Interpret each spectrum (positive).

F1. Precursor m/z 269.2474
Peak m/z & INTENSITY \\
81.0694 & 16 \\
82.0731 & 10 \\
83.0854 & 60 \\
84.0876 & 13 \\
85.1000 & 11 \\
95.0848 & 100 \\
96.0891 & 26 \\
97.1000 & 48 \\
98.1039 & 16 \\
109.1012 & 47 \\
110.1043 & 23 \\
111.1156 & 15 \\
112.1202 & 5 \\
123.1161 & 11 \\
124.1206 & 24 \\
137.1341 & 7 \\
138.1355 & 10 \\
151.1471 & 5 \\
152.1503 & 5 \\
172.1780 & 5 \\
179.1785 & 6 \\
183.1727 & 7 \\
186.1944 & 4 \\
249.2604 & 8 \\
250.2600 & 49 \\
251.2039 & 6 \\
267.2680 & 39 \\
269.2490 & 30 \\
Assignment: Assigned ions: 109.1012 C8H13+, 97.1000 C7H13+, 95.0848 C7H11+, 83.0854 C6H11+. Ion formula C17H33O2+; adduct and structure open. It comes off at 443 s.

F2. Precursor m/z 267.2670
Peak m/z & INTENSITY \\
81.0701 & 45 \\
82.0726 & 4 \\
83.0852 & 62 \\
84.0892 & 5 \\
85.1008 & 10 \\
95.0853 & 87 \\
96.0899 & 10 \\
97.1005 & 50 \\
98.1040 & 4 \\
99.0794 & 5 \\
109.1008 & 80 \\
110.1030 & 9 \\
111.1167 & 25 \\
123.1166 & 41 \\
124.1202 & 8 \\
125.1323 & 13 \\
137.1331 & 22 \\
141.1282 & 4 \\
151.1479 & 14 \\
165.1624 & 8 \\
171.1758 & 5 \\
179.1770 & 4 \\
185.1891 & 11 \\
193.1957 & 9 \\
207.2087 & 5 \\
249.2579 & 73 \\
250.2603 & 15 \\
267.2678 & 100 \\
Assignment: Fragment formulas: 249.2579 C18H33+, 109.1008 C8H13+, 95.0853 C7H11+, 83.0852 C6H11+. Ion formula C18H35O+; adduct and structure open. It comes off at 425 s.

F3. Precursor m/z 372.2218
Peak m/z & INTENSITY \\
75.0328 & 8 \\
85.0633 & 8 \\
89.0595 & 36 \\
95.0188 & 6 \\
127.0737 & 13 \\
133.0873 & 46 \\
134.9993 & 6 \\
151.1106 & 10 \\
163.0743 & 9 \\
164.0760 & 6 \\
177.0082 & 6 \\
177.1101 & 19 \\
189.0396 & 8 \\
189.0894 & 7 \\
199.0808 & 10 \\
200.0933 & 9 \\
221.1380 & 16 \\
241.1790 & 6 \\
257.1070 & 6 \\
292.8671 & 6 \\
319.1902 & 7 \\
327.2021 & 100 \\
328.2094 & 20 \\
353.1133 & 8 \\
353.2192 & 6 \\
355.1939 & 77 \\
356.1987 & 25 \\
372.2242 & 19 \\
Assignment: Ion formula C15H34NO9+; adduct and structure open. It comes off at 185 s.

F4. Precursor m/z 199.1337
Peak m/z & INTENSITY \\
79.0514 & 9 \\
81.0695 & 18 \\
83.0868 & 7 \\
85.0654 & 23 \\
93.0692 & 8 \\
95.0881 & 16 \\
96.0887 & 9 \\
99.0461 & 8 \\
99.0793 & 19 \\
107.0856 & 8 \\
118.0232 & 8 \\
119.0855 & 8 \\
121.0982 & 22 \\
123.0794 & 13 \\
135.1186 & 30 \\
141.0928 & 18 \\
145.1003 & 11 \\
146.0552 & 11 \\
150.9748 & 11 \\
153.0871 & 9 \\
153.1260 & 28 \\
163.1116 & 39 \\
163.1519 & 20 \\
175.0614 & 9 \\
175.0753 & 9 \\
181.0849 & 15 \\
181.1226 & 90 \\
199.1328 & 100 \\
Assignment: Ion formula C11H19O3+; adduct and structure open. It comes off at 196 s.

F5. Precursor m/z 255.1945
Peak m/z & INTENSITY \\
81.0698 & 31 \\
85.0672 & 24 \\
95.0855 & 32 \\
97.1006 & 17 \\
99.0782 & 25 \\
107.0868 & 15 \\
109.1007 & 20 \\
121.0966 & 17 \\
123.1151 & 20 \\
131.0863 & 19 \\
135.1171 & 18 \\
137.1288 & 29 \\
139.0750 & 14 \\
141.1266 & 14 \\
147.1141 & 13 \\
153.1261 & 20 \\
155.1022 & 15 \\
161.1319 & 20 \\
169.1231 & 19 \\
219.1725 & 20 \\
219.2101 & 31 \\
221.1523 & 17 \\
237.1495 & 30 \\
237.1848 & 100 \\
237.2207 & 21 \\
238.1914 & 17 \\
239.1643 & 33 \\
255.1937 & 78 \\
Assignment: Main product ions: 239.1643 C14H23O3+, 237.1848 C15H25O2+, 95.0855 C7H11+. Ion formula C15H27O3+; adduct and structure open. It comes off at 272 s.

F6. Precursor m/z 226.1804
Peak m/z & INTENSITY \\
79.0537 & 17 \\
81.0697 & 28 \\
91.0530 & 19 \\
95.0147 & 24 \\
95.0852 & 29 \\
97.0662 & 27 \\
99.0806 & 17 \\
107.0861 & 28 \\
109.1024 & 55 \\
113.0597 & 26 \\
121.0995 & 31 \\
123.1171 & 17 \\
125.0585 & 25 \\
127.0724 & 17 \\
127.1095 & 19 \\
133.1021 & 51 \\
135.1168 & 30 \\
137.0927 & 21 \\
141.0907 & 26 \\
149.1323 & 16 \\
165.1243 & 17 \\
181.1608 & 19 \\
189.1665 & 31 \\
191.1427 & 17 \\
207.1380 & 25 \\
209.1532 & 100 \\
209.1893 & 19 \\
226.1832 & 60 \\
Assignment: Assigned ions: 209.1532 C13H21O2+, 141.0907 C8H13O2+, 135.1168 C10H15+, 107.0861 C8H11+, 95.0852 C7H11+, 81.0697 C6H9+. Ion formula C13H24NO2+; adduct and structure open. It comes off at 264 s.

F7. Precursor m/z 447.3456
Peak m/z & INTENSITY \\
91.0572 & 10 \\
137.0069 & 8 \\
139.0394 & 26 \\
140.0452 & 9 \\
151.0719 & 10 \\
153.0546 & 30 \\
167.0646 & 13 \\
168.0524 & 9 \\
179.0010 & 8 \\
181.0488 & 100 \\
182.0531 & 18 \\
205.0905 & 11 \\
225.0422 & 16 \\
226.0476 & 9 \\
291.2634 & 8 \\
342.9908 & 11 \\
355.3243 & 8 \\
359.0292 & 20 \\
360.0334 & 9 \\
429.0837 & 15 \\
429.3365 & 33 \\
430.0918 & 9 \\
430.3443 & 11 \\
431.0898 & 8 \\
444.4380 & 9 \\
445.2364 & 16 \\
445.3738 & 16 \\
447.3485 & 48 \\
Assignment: Ion formula C28H47O4+; adduct and structure open. It comes off at 529 s.
Structure candidates for C28H46O4 [M+H]+, most likely first: 0.16 Cc1c(O)cc2c(c1C(=O)O)OC(C)(CCCC(C)CCCC(C)CCCC(C)C)CC2 | 0.05 CC(=O)c1c(O)cc2c(c1O)CCC(C)(CCCC(C)CCCC(C)CCCC(C)C)O2 | 0.04 CC(=O)c1c(O)cc(O)c2c1OC(C)(CCCC(C)CCCC(C)CCCC(C)C)CC2 | 0.75 other

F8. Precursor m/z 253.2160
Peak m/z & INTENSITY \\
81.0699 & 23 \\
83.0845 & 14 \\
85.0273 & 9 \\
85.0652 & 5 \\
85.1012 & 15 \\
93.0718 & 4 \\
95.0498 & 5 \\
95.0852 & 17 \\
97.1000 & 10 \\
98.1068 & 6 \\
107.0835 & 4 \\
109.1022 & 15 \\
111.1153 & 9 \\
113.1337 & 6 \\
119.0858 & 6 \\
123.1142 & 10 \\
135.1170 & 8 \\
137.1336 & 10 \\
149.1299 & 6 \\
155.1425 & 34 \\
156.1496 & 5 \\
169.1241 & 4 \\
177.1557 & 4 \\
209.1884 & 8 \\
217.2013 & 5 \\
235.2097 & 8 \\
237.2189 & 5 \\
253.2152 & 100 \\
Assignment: Main product ions: 155.1425 C10H19O+, 95.0852 C7H11+, 85.1012 C6H13+, 81.0699 C6H9+. Ion formula C16H29O2+; adduct and structure open. It comes off at 359 s.

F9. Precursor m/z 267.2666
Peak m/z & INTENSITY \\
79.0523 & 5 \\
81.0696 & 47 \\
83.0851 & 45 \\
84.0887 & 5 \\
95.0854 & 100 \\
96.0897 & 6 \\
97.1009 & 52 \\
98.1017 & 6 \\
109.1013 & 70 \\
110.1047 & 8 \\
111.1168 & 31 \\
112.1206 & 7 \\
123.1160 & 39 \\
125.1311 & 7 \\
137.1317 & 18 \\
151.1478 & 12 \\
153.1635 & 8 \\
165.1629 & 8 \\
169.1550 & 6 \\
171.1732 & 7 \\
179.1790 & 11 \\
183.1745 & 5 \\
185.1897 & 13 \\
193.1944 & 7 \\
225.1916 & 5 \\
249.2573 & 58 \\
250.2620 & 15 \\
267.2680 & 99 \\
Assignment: Ion formula C18H35O+; adduct and structure open. It comes off at 394 s.

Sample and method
Acquired on: maXis
Study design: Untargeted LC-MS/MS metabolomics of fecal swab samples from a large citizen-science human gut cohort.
Run type: blank
Study: AmericanGut3K dataset
Accession: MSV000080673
